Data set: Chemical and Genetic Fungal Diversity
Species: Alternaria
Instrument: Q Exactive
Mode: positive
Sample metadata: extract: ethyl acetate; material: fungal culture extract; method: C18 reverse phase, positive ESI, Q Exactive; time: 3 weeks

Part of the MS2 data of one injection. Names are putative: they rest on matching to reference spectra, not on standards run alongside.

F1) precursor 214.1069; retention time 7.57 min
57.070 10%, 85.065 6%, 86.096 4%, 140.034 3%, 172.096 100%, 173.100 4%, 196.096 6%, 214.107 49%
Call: Ion formula C10H16NO4+; adduct and structure open.
Assigned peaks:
- m/z 214.107 precursor
- m/z 196.096 C10H14NO3+ (H2O lost)
- m/z 172.096 C8H14NO3+ (C2H2O lost)
- m/z 86.096 C5H12N+
- m/z 85.065 C5H9O+
- m/z 57.070 C4H9+

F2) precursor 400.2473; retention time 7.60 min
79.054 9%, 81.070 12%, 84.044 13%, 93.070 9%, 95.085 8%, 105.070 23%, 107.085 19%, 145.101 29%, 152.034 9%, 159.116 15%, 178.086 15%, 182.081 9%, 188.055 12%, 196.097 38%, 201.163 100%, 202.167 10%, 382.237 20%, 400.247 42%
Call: Formula C24H33NO4, ion [M+H]+. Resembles Altersetin (C1CC(C)CC2C=CC(C=CC=CC)C(C)(C(O)=C3C(=O)C(C(C)O)N=C3O)C12) but not peak for peak; possibly an isomer. Could also be CC=CC=CC1C=CC2CC(C)CCC2C1(C)C(=O)c1c(O)[nH]c(C(C)O)c1O.
Assigned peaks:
- m/z 400.247 precursor
- m/z 382.237 C24H32NO3+ (H2O lost)
- m/z 201.163 C15H21+
- m/z 196.097 C10H14NO3+
- m/z 182.081 C9H12NO3+
- m/z 178.086 C10H12NO2+
- m/z 159.116 C12H15+
- m/z 152.034 C7H6NO3+
- m/z 145.101 C11H13+
- m/z 107.085 C8H11+
- m/z 105.070 C8H9+
- m/z 95.085 C7H11+
- m/z 93.070 C7H9+
- m/z 84.044 C4H6NO+
- m/z 81.070 C6H9+
- m/z 79.054 C6H7+

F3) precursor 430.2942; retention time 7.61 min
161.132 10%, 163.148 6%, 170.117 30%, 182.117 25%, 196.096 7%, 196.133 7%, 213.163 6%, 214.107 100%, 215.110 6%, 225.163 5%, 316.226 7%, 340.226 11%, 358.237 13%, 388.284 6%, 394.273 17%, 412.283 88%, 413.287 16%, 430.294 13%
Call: C26H39NO4, [M+H]+, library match (level 2). SMILES O1C(C)C1(C)C1C=CC2CC(C)CC(C)C2C1C(=O)c1c(O)c(C(C)CC)n(C)c1O.
Assigned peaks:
- m/z 430.294 precursor
- m/z 412.283 C26H38NO3+ (H2O lost)
- m/z 394.273 C26H36NO2+ (2 H2O lost)
- m/z 388.284 C24H38NO3+ (C2H2O lost)
- m/z 358.237 C22H32NO3+ from *C1C=CC2CC(C)CC(C)C2C1C(=O)c1c(O)c(C(C)CC)n(C)c1O
- m/z 340.226 C22H30NO2+ (C4H10O2 lost)
- m/z 316.226 C20H30NO2+
- m/z 225.163 C17H21+
- m/z 214.107 C10H16NO4+
- m/z 213.163 C16H21+
- m/z 196.133 C11H18NO2+
- m/z 196.096 C10H14NO3+ from *C(=O)c1c(O)c(C(C)CC)n(C)c1O
- m/z 182.117 C10H16NO2+
- m/z 170.117 C9H16NO2+ from *c1c(O)c(C(C)CC)n(C)c1O
- m/z 163.148 C12H19+
- m/z 161.132 C12H17+

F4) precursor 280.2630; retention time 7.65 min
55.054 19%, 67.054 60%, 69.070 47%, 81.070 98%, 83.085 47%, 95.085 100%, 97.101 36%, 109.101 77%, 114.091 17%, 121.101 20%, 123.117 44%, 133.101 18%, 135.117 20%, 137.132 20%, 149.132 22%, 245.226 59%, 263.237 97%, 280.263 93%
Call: Ion formula C18H34NO+; adduct and structure open.
Assigned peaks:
- m/z 280.263 precursor
- m/z 263.237 C18H31O+ (NH3 lost)
- m/z 245.226 C18H29+ (H2O + NH3 lost)
- m/z 149.132 C11H17+
- m/z 137.132 C10H17+
- m/z 135.117 C10H15+
- m/z 133.101 C10H13+
- m/z 123.117 C9H15+
- m/z 114.091 C6H12NO+
- m/z 109.101 C8H13+
- m/z 97.101 C7H13+
- m/z 95.085 C7H11+
- m/z 83.085 C6H11+
- m/z 81.070 C6H9+
- m/z 69.070 C5H9+
- m/z 67.054 C5H7+
- m/z 55.054 C4H7+

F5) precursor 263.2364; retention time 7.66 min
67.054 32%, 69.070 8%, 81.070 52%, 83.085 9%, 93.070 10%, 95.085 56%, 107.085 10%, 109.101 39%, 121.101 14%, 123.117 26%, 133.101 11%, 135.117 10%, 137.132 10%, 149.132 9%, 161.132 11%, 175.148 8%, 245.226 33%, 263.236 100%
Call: Ion formula C18H31O+; adduct and structure open.
Assigned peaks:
- m/z 263.236 precursor
- m/z 245.226 C18H29+ (H2O lost)
- m/z 175.148 C13H19+ (C5H12O lost)
- m/z 161.132 C12H17+
- m/z 149.132 C11H17+
- m/z 137.132 C10H17+
- m/z 135.117 C10H15+
- m/z 133.101 C10H13+
- m/z 123.117 C9H15+
- m/z 109.101 C8H13+
- m/z 107.085 C8H11+
- m/z 95.085 C7H11+
- m/z 93.070 C7H9+
- m/z 83.085 C6H11+
- m/z 81.070 C6H9+
- m/z 69.070 C5H9+
- m/z 67.054 C5H7+

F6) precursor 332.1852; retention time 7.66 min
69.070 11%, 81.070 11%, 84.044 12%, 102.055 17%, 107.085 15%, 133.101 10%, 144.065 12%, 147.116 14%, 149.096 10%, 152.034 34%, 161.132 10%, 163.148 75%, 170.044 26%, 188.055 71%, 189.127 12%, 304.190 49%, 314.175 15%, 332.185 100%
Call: Ion formula C19H26NO4+; adduct and structure open.
Assigned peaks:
- m/z 332.185 precursor
- m/z 314.175 C19H24NO3+ (H2O lost)
- m/z 304.190 C18H26NO3+ (CO lost)
- m/z 189.127 C13H17O+
- m/z 170.044 C7H8NO4+
- m/z 163.148 C12H19+
- m/z 161.132 C12H17+
- m/z 152.034 C7H6NO3+
- m/z 149.096 C10H13O+
- m/z 147.116 C11H15+
- m/z 144.065 C6H10NO3+
- m/z 133.101 C10H13+
- m/z 107.085 C8H11+
- m/z 102.055 C4H8NO2+
- m/z 84.044 C4H6NO+
- m/z 81.070 C6H9+
- m/z 69.070 C5H9+

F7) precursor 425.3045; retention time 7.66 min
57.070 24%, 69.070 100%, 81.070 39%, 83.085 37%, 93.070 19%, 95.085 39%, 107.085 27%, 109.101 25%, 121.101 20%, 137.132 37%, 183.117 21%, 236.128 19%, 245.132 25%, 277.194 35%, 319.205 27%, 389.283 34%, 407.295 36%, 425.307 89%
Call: Precursor ion composition C28H41O3+; no structure assigned.
Assigned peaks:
- m/z 425.307 precursor
- m/z 407.295 C28H39O2+ (H2O lost)
- m/z 389.283 C28H37O+ (2 H2O lost)
- m/z 277.194 C21H25+
- m/z 183.117 C14H15+
- m/z 137.132 C10H17+
- m/z 109.101 C8H13+
- m/z 107.085 C8H11+
- m/z 95.085 C7H11+
- m/z 93.070 C7H9+
- m/z 83.085 C6H11+
- m/z 81.070 C6H9+
- m/z 69.070 C5H9+
- m/z 57.070 C4H9+

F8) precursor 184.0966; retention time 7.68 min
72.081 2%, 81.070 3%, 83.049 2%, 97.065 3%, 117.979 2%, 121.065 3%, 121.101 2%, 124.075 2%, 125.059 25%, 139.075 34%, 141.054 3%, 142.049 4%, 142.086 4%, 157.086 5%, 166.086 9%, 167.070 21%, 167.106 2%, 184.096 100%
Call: C9H14NO3+; most likely C9H13NO3 as [M+H]+. No structure assigned.
Assigned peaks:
- m/z 184.096 precursor
- m/z 167.070 C9H11O3+ (NH3 lost)
- m/z 166.086 C9H12NO2+ (H2O lost)
- m/z 157.086 C8H13O3+ (HCN lost)
- m/z 142.086 C7H12NO2+ (C2H2O lost)
- m/z 142.049 C6H8NO3+ (C3H6 lost)
- m/z 141.054 C7H9O3+ (C2H5N lost)
- m/z 139.075 C8H11O2+ (CH3NO lost)
- m/z 125.059 C7H9O2+ (C2H5NO lost)
- m/z 124.075 C7H10NO+ (C2H4O2 lost)
- m/z 121.065 C8H9O+ (CH5NO2 lost)
- m/z 97.065 C6H9O+ (C3H5NO2 lost)
- m/z 83.049 C5H7O+
- m/z 81.070 C6H9+
- m/z 72.081 C4H10N+
Possible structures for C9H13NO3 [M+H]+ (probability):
- 3-Aipta, CC(=O)C1=C(O)C(C(C)C)NC1=O: 15%
- other: 85%
